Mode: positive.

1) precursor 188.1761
188.1760	32.5 (C9H22N3O+ (precursor))
172.1081	7.1
171.1492	34.6 (C9H19N2O+ (NH3 lost))
144.1133	14.6 (C6H14N3O+ (C3H8 lost))
130.0865	17.6
129.1024	16.5 (C6H13N2O+ (C3H9N lost))
117.1023	10.6 (C5H13N2O+ (C4H9N lost))
116.0707	41.8
114.0915	8.2 (C6H12NO+ (C3H10N2 lost))
100.0757	75.7 (C5H10NO+ (C4H12N2 lost))
84.0808	32.0 (C5H10N+ (C4H12N2O lost))
74.0715	24.1
72.0810	100.0 (C4H10N+ (C5H12N2O lost))
70.0654	42.8 (C4H8N+ (C5H14N2O lost))
Assignment: C9H22N3O+; most likely C9H21N3O as [M+H]+. No structure assigned. RT = 0.2 min

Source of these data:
Species: Homo sapiens
Instrument: Q Exactive
Study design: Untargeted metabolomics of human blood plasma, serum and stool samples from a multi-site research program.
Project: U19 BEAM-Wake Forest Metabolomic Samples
Keywords: Serum, Plasma, Fecal
MassIVE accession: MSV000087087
